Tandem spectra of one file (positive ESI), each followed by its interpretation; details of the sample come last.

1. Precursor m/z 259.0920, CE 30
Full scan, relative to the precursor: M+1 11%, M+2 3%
81.045=77 "C4H5N2+"; 127.050=999 "C5H7N2O2+"; 128.054=29; 242.102=30
Interpretation: C10H15N2O6+; most likely C10H14N2O6 as [M+H]+. No structure assigned. Confidence 0.98. Eluted at 109 s.
Candidates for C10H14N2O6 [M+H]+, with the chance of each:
- Imidazoleacetic acid riboside, O=C(O)Cc1cn(C2OC(CO)C(O)C2O)cn1 (0.35)
- O=C(O)Cc1cncn1C1OC(CO)C(O)C1O (0.05)
- none of these (0.60)

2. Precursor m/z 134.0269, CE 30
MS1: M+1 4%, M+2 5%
58.996=21 "C2H3S+ loss of C2H5NO2"; 74.024=30; 86.991=32 "C3H3OS+ loss of CH5NO"; 88.022=999 "C3H6NS+ loss of CH2O2"; 89.025=21; 102.092=142; 105.001=33 "C3H5O2S+ loss of CH3N"; 134.027=219 "C4H8NO2S+ (precursor)"
Interpretation: [M+H]+ of Thiazolidine-4-carboxylic acid (C4H7NO2S); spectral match. O=C(O)C1CSCN1. Belongs to Carboxylic acids and derivatives. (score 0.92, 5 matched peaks). Eluted at 104 s.

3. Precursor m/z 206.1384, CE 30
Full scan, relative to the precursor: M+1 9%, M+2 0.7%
57.071=46 "C4H9+"; 60.082=386 "C3H10N+"; 69.034=51 "C4H5O+"; 73.029=61 "C3H5O2+"; 75.045=45 "C3H7O2+"; 85.029=15; 97.029=20 "C5H5O2+"; 115.039=16; 129.055=33 "C6H9O3+ loss of C3H11NO"; 132.102=75 "C6H14NO2+ loss of C3H6O2"; 147.065=220 "C6H11O4+ loss of C3H9N"; 149.023=104; 150.027=21; 206.139=999 "C9H20NO4+ (precursor)"
Interpretation: The ion is C9H20NO4+. Confidence 1.00. Eluted at 109 s.
Candidates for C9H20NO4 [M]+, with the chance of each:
- C[N+](C)(C)CCC(=O)OCC(O)CO (in silico) (0.10)
- COC(=O)CC(O)C(O)C[N+](C)(C)C (in silico) (0.07)
- none of these (0.83)

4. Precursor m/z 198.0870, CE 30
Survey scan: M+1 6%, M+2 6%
58.066=67; 60.081=186; 69.071=461 "C5H9+"; 74.097=166; 95.061=521 "C5H7N2+"; 100.076=88; 110.071=999 "C5H8N3+ loss of C3H4O3"; 111.117=476; 152.070=86; 152.082=626 "C7H10N3O+ loss of CH2O2"; 154.134=414; 156.077=613 "C6H10N3O2+ loss of C2H2O"; 180.078=109 "C8H10N3O2+ loss of H2O"; 198.087=238 "C8H12N3O3+ (precursor)"
Interpretation: Formula C8H11N3O3, ion [M+H]+. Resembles N-Acetylhistidine (O=C(O)C(Cc1cnc[nH]1)NC(C)=O) but not peak for peak; possibly an isomer. Belongs to Carboxylic acids and derivatives. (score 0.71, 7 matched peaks). Eluted at 105 s.

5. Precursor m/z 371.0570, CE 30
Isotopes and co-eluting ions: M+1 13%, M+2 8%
74.024=138 "C2H4NO2+"; 120.011=227 "C3H6NO2S+"; 122.027=258 "C3H8NO2S+"; 129.996=53; 148.060=127 "C5H10NO4+"; 151.983=431; 204.033=327 "C7H10NO4S+"; 206.048=70 "C7H12NO4S+"; 222.043=282; 241.030=53; 250.038=999 "C8H12NO6S+"; 251.041=53; 252.053=381 "C8H14NO6S+"; 371.058=69 "C11H19N2O8S2+ (precursor)"
Interpretation: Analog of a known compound (CC(NC(CSSCC(N)C(=O)O)C(=O)O)C(=O)O); mass difference +58.0055, +C2H2O2. So [M+H]+ of C11H18N2O8S2. Treat the relationship as a lead only. Eluted at 103 s.

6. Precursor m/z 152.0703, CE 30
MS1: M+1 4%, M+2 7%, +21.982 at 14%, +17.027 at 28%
59.074=28; 80.050=93 "C5H6N+ loss of C3H4O2"; 97.065=36 "C6H9O+ loss of C2HNO"; 106.065=34 "C7H8N+ loss of CH2O2"; 107.049=56 "C7H7O+ loss of CH3NO"; 107.086=29; 110.035=54; 111.044=48 "C6H7O2+ loss of C2H3N"; 124.076=35 "C7H10NO+ loss of CO"; 125.060=44 "C7H9O2+ loss of HCN"; 128.019=29; 134.060=34 "C8H8NO+ loss of H2O"; 135.117=26; 152.071=999 "C8H10NO2+ (precursor)"
Interpretation: The ion is C8H10NO2+. Confidence 0.99. Eluted at 110 s.

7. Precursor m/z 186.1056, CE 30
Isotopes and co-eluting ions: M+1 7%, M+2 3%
60.082=111 "C3H10N+"; 126.055=9; 127.032=307 "C5H7N2S+ loss of C3H9N"; 128.036=9; 186.106=999 "C8H16N3S+ (precursor)"
Interpretation: The ion is C8H16N3S+. May be an in-source fragment. Confidence 1.00. Eluted at 104 s.

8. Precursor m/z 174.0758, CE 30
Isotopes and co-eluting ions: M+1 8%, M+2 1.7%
68.050=36; 70.066=101 "C4H8N+"; 97.076=35; 112.076=35; 114.055=999 "C5H8NO2+ loss of C2H4O2"; 115.039=25; 115.058=40; 127.087=157; 128.071=339 "C6H10NO2+ loss of CH2O2"; 174.076=434 "C7H12NO4+ (precursor)"
Interpretation: C7H12NO4+; most likely C7H11NO4 as [M+H]+. No structure assigned. Confidence 0.92. Eluted at 109 s.

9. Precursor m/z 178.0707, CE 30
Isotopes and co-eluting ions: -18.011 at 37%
74.024=153 "C2H4NO2+"; 86.060=183 "C4H8NO+ loss of C2H4O4"; 88.022=194; 96.045=221 "C5H6NO+ loss of CH6O4"; 114.038=113; 114.055=700 "C5H8NO2+ loss of CH2O2 + H2O"; 118.069=114; 131.974=101; 132.011=643; 132.065=999 "C5H10NO3+ loss of CH2O2"; 142.050=171 "C6H8NO3+ loss of 2 H2O"; 146.961=153; 160.060=188 "C6H10NO4+ loss of H2O"; 178.071=218 "C6H12NO5+ (precursor)"
Interpretation: C6H12NO5+; most likely C6H11NO5 as [M+H]+. No structure assigned. Class: Carboxylic acids and derivatives. Confidence 0.98. Eluted at 101 s.

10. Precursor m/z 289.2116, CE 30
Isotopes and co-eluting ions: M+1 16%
144.102=25; 146.117=999 "C7H16NO2+"; 147.121=47
Interpretation: The ion is C14H29N2O4+. Class: Carboxylic acids and derivatives. Confidence 0.98. Eluted at 104 s.

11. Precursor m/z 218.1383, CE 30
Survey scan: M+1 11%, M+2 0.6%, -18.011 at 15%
72.081=97 "C4H10N+"; 84.081=26 "C5H10N+"; 86.097=129 "C5H12N+"; 87.105=50; 88.113=95 "C5H14N+"; 90.055=22 "C3H8NO2+"; 98.061=20 "C5H8NO+"; 112.076=15 "C6H10NO+"; 113.024=50 "C5H5O3+"; 116.071=36 "C5H10NO2+"; 129.102=37; 130.087=22 "C6H12NO2+ loss of C4H8O2"; 147.113=16; 218.139=999 "C10H20NO4+ (precursor)"
Interpretation: The ion is C10H20NO4+. Class: Carboxylic acids and derivatives. Confidence 0.99. Eluted at 109 s.

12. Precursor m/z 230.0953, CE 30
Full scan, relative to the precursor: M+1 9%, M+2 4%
60.081=351 "C3H10N+ protonated trimethylamine"; 127.032=999 "C5H7N2S+"; 128.036=28; 186.106=582 "C8H16N3S+ loss of CO2"; 187.109=32; 230.096=129 "C9H16N3O2S+ (precursor)"
Interpretation: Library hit: Ergothioneine; C9H15N3O2S; [M+H]+; C[N+](C)(C)C(Cc1c[nH]c(=S)[nH]1)C(=O)[O-]. Compound class: Organic acids and derivatives / Carboxylic acids and derivatives. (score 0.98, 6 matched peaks). Eluted at 103 s.

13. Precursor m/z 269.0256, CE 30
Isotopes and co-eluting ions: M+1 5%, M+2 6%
74.006=441 "C2H4NS+"; 117.996=54 "C3H4NO2S+"; 120.011=530 "C3H6NO2S+"; 122.027=68 "C3H8NO2S+"; 148.006=999 "C4H6NO3S+"; 150.022=38; 151.983=85 "C3H6NO2S2+"; 153.999=45 "C3H8NO2S2+"; 161.967=58 "C4H4NO2S2+"; 177.999=159 "C5H8NO2S2+ loss of C2H5NO3"; 179.978=88 "C4H6NO3S2+ loss of C3H7NO2"; 223.020=117 "C6H11N2O3S2+ loss of CH2O2"; 241.030=26; 269.025=39 "C7H13N2O5S2+ (precursor)"
Interpretation: C7H13N2O5S2+; most likely C7H12N2O5S2 as [M+H]+. No structure assigned. Class: Carboxylic acids and derivatives. Confidence 1.00. Eluted at 108 s.
Candidates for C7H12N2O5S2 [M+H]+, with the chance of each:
- NC(CSSCC(NC=O)C(=O)O)C(=O)O (in silico) (0.16)
- none of these (0.84)

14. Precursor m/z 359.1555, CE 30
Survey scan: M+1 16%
86.060=424 "C4H8NO+"; 143.081=999 "C6H11N2O2+"; 144.085=40; 171.076=509 "C7H11N2O3+"; 172.080=27; 189.087=315 "C7H13N2O4+"; 302.134=86 "C12H20N3O6+ loss of C2H3NO"
Interpretation: C14H23N4O7+; most likely C14H22N4O7 as [M+H]+. No structure assigned. Class: Carboxylic acids and derivatives. Confidence 1.00. Eluted at 106 s.
Candidates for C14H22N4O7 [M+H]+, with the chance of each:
- NCC(=O)N1CC(O)CC1C(=O)N1CC(O)CC1C(=O)NCC(=O)O (in silico) (0.17)
- none of these (0.83)

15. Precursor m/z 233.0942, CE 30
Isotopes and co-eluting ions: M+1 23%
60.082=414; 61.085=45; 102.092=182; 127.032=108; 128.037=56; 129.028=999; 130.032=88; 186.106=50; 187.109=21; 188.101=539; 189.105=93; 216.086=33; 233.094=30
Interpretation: Unassigned. Eluted at 106 s.

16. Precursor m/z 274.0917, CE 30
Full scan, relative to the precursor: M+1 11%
60.045=267 "C2H6NO+"; 60.081=351 "C3H10N+"; 70.066=288 "C4H8N+"; 121.028=999 "C7H5O2+"; 127.050=581; 144.102=471 "C7H14NO2+"; 158.027=229; 167.034=483 "C8H7O4+"; 187.036=241; 197.044=420 "C9H9O5+ loss of C2H7NO2"; 228.081=350; 231.134=322; 256.080=406; 274.094=237 "C11H16NO7+ (precursor)"
Interpretation: The ion is C11H16NO7+. Confidence 0.99. Eluted at 108 s.
Candidates, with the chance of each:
- N-acetylneuraminate, CC(=O)NC1C(O)CC(O)(C(=O)O)OC1C(O)C(O)CO as [M+H-2H2O]+ (0.14)
- 5-N-Acetyl-2-deoxy-2,3-didehydro-neuraminic acid, CC(=O)NC1C(O)C=C(C(=O)O)OC1C(O)C(O)CO as [M+H-H2O]+ (0.14)
- none of these (0.72)

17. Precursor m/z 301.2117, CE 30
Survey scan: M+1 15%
86.061=21; 143.081=46 "C6H11N2O2+"; 155.081=26; 158.117=999 "C8H16NO2+"; 159.121=52; 171.076=21; 266.033=27
Interpretation: Ion formula probably C15H29N2O4+. Confidence 0.51. Eluted at 103 s.

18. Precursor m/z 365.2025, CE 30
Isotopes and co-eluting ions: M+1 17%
60.081=84 "C3H10N+"; 70.066=206 "C4H8N+"; 84.081=65 "C5H10N+"; 88.087=317 "C3H10N3+"; 138.055=140 "C7H8NO2+"; 158.129=142 "C7H16N3O+"; 198.112=92 "C10H16NO3+"; 201.171=101 "C9H21N4O+"; 203.150=235 "C8H19N4O2+"; 242.102=90 "C11H16NO5+"; 260.112=116 "C11H18NO6+"; 285.192=119 "C13H25N4O3+ loss of CH4O4"; 347.191=75; 365.203=999 "C14H29N4O7+ (precursor)"
Interpretation: Formula C14H28N4O7 ([M+H]+), rings plus double bonds: 3. No structure assigned. Eluted at 102 s.

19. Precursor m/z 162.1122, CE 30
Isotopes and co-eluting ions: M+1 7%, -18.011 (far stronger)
60.082=85 "C3H10N+"; 81.034=22 "C5H5O+ loss of C2H11NO2"; 84.960=72; 85.029=33 "C4H5O2+ loss of C3H11NO"; 88.040=27 "C3H6NO2+ loss of C4H10O"; 98.060=157 "C5H8NO+ loss of C2H8O2"; 102.055=37 "C4H8NO2+ loss of C3H8O"; 102.092=46 "C5H12NO+ loss of C2H4O2"; 102.971=19; 103.039=89 "C4H7O3+ loss of C3H9N"; 116.071=74 "C5H10NO2+ loss of C2H6O"; 118.065=24; 144.065=85; 162.112=999 "C7H16NO3+ (precursor)"
Interpretation: The ion is C7H16NO3+. Confidence 0.99. Eluted at 110 s.

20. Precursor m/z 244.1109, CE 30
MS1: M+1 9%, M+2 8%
60.082=95 "C3H10N+"; 102.092=58 "C5H12NO+"; 128.071=31; 141.048=204 "C6H9N2S+"; 167.027=206 "C7H7N2OS+ loss of C3H11NO"; 185.038=999 "C7H9N2O2S+ loss of C3H9N"; 186.041=41; 244.112=31 "C10H18N3O2S+ (precursor)"
Interpretation: C10H18N3O2S+; most likely C10H18N3O2S as [M]+. No structure assigned. Confidence 0.85. Eluted at 106 s.
Candidates, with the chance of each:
- C[N+](C)(C)CC(O)CC(=O)Nc1nccs1 as [M]+ (in silico) (0.15)
- S-methyl-ergothioneine, CSc1ncc(CC(C(=O)[O-])[N+](C)(C)C)[nH]1 as [M+H]+ (0.04)
- none of these (0.81)

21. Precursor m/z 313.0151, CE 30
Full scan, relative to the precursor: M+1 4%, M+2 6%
57.071=53 "C4H9+"; 74.006=711 "C2H4NS+"; 102.001=156 "C3H4NOS+"; 117.996=77 "C3H4NO2S+"; 120.011=784 "C3H6NO2S+"; 122.027=127 "C3H8NO2S+"; 148.006=999 "C4H6NO3S+"; 151.983=177; 161.968=90; 177.999=164; 179.978=50 "C4H6NO3S2+"; 191.996=331 "C5H6NO5S+"; 205.958=100 "C5H4NO4S2+"; 241.031=48 "C6H13N2O4S2+ loss of C2O3"
Interpretation: C8H13N2O7S2+; most likely C8H12N2O7S2 as [M+H]+. No structure assigned. Class: Carboxylic acids and derivatives. Confidence 0.99. Eluted at 105 s.
Candidates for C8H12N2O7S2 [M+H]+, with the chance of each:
- NC(CSSCC(NC(=O)C(=O)O)C(=O)O)C(=O)O (0.46)
- NC(CSSCC(N)C(=O)OC(=O)O)C(=O)OC=O (0.05)
- none of these (0.49)

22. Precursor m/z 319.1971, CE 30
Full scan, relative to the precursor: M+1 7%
84.045=100 "C4H6NO+"; 84.081=536 "C5H10N+"; 102.055=133 "C4H8NO2+"; 127.050=180 "C5H7N2O2+"; 127.087=146 "C6H11N2O+"; 130.050=132 "C5H8NO3+"; 130.086=550 "C6H12NO2+"; 145.061=159 "C5H9N2O3+"; 147.113=999 "C6H15N2O2+"; 148.060=314 "C5H10NO4+"; 170.045=92 "C7H8NO4+"; 173.056=120 "C6H9N2O4+"; 173.092=555 "C7H13N2O3+"; 225.087=182
Interpretation: C13H27N4O5+; most likely C13H26N4O5 as [M+H]+. No structure assigned. Class: Carboxylic acids and derivatives. Confidence 0.90. Eluted at 110 s.

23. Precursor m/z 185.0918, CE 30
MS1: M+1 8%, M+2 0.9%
60.081=16 "C3H10N+"; 68.050=58 "C4H6N+"; 84.960=15; 85.029=13 "C4H5O2+"; 86.097=15 "C5H12N+ loss of C3HNO3"; 110.084=85; 125.071=46 "C6H9N2O+ loss of C2H4O2"; 126.055=15 "C6H8NO2+ loss of C2H5NO"; 127.032=22; 139.086=109 "C7H11N2O+ loss of CH2O2"; 140.082=11; 144.065=11 "C6H10NO3+ loss of C2H3N"; 167.081=12 "C8H11N2O2+ loss of H2O"; 185.092=999 "C8H13N2O3+ (precursor)"
Interpretation: C8H13N2O3+; most likely C8H12N2O3 as [M+H]+. No structure assigned. Confidence 0.84. Eluted at 107 s.
Candidates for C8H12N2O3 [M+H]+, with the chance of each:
- 3-(2,3-dimethylimidazol-4-yl)-2-hydroxypropanoic acid, Cc1ncc(CC(O)C(=O)O)n1C (0.13)
- none of these (0.87)

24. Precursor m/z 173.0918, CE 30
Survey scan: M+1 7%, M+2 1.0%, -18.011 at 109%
70.066=999 "C4H8N+"; 71.069=24; 114.055=344 "C5H8NO2+ loss of C2H5NO"; 115.039=23; 128.071=122 "C6H10NO2+ loss of CH3NO"; 149.940=30; 173.092=316 "C7H13N2O3+ (precursor)"
Interpretation: The ion is C7H13N2O3+. Class: Carboxylic acids and derivatives. Confidence 1.00. Eluted at 107 s.

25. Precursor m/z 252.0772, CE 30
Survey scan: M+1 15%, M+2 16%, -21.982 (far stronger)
94.066=278 "C6H8N+"; 120.102=101 "C5H14NO2+"; 134.118=88; 149.014=828 "C5H6N2NaS+"; 165.009=999 "C5H6N2NaOS+ loss of C4H9NO"; 178.041=345 "C6H9N3NaS+ loss of C3H6O2"; 192.057=310 "C7H11N3NaS+ loss of C2H4O2"; 193.003=74; 193.064=90; 208.088=388 "C8H15N3NaS+ loss of CO2"; 216.050=160; 229.928=65; 234.043=108; 252.077=372 "C9H15N3NaO2S+ (precursor)"
Interpretation: C9H15N3NaO2S+; most likely C9H15N3O2S as [M+Na]+. No structure assigned. Class: Carboxylic acids and derivatives. Confidence 0.93. Eluted at 104 s.
Candidates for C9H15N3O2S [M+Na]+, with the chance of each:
- Ergothioneine, C[N+](C)(C)C(Cc1cnc([S-])[nH]1)C(=O)O (0.30)
- none of these (0.70)

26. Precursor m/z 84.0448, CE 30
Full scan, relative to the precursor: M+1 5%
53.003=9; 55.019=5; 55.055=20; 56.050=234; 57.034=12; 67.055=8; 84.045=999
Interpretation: No annotation. Eluted at 102 s.

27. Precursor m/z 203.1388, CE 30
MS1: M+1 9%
60.082=350 "C3H10N+"; 74.097=11; 98.060=188 "C5H8NO+"; 100.039=24 "C4H6NO2+"; 102.055=10; 116.071=37 "C5H10NO2+ loss of C4H9NO"; 140.071=26 "C7H10NO2+ loss of C2H9NO"; 144.065=190 "C6H10NO3+ loss of C3H9N"; 203.139=999 "C9H19N2O3+ (precursor)"
Interpretation: The ion is C9H19N2O3+. Confidence 1.00. Eluted at 111 s.

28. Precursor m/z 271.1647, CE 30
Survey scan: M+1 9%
94.065=147 "C6H8N+"; 102.092=67 "C5H12NO+"; 134.118=999 "C6H16NO2+"; 135.121=36
Interpretation: Ion formula probably C13H23N2O4+. Confidence 0.58. Eluted at 102 s.

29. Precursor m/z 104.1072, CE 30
58.066=315 "C3H8N+ dimethyliminium"; 59.069=7; 60.081=122 "C3H10N+ protonated trimethylamine"; 69.034=21; 86.060=30; 87.044=89; 104.107=999 "C5H14NO+ (precursor)"
Interpretation: Choline, C[N+](C)(C)CCO; C5H14NO, [M]+. No standard was run. Class: Organonitrogen compounds. Confidence 0.95. Eluted at 109 s.
Candidates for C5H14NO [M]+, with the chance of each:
- Choline, C[N+](C)(C)CCO (0.95)
- none of these (0.05)

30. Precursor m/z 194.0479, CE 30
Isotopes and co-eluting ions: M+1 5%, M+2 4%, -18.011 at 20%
86.990=35; 90.055=80 "C3H8NO2+"; 94.066=37; 100.022=381 "C4H6NS+ loss of C2H6O4"; 105.001=62 "C3H5O2S+ loss of C3H7NO2"; 112.022=149 "C5H6NS+ loss of CH6O4"; 118.032=56 "C4H8NOS+ loss of C2H4O3"; 130.032=188 "C5H8NOS+ loss of CH2O2 + H2O"; 146.027=999 "C5H8NO2S+ loss of CH4O2"; 148.042=90 "C5H10NO2S+ loss of CH2O2"; 158.027=618 "C6H8NO2S+ loss of 2 H2O"; 159.011=53 "C6H7O3S+ loss of H2O + NH3"; 176.038=108 "C6H10NO3S+ loss of H2O"; 194.048=161 "C6H12NO4S+ (precursor)"
Interpretation: C6H12NO4S+; most likely C6H11NO4S as [M+H]+. No structure assigned. Class: Carboxylic acids and derivatives. Confidence 0.95. Eluted at 101 s.
Candidates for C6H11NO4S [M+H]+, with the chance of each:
- 2-(1,2-dihydroxyethyl)-1,3-thiazolidine-4-carboxylic acid, O=C(O)C1CSC(C(O)CO)N1 (0.11)
- none of these (0.89)

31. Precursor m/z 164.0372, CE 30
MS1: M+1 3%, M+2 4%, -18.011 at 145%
60.045=90 "C2H6NO+"; 69.034=42 "C4H5O+ loss of CH5NO2S"; 74.007=51 "C2H4NS+ loss of C3H6O3"; 81.034=30; 85.029=29; 86.990=34; 100.022=999 "C4H6NS+ loss of CH2O2 + H2O"; 101.006=33; 105.001=29; 118.032=88 "C4H8NOS+ loss of CH2O2"; 121.065=38; 136.076=30; 146.027=351 "C5H8NO2S+ loss of H2O"; 147.044=32
Interpretation: The ion is C5H10NO3S+. Class: Carboxylic acids and derivatives. Confidence 1.00. Eluted at 109 s.

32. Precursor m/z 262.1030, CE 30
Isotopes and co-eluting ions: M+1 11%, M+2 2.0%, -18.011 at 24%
70.029=478 "C3H4NO+"; 74.024=126 "C2H4NO2+"; 84.045=130 "C4H6NO+"; 84.081=421 "C5H10N+"; 90.055=619 "C3H8NO2+"; 100.040=145 "C4H6NO2+"; 101.071=156 "C4H9N2O+"; 120.102=322 "C5H14NO2+"; 127.050=570 "C5H7N2O2+"; 145.061=999 "C5H9N2O3+"; 147.076=556 "C5H11N2O3+"; 173.056=665 "C6H9N2O4+ loss of C3H7NO2"; 198.088=374 "C8H12N3O3+ loss of CH2O2 + H2O"; 200.092=647
Interpretation: C9H16N3O6+; most likely C9H15N3O6 as [M+H]+. No structure assigned. Confidence 0.99. Eluted at 109 s.

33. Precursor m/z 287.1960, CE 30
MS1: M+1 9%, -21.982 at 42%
144.102=999 "C7H14NO2+"; 145.105=45
Interpretation: The ion is C14H27N2O4+. Class: Carboxylic acids and derivatives. Confidence 0.92. Eluted at 102 s.

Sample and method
Sample origin: Mus musculus
Instrument: Thermo Q Exactive Orbitrap
Time: day 21 after surgery
Method: positive mode
Treatment: unilateral ischemia-reperfusion (UIR)
Strain: C57BL/6
Material: kidney
This injection: fg-4592(10 mg/kg): 10
Dataset: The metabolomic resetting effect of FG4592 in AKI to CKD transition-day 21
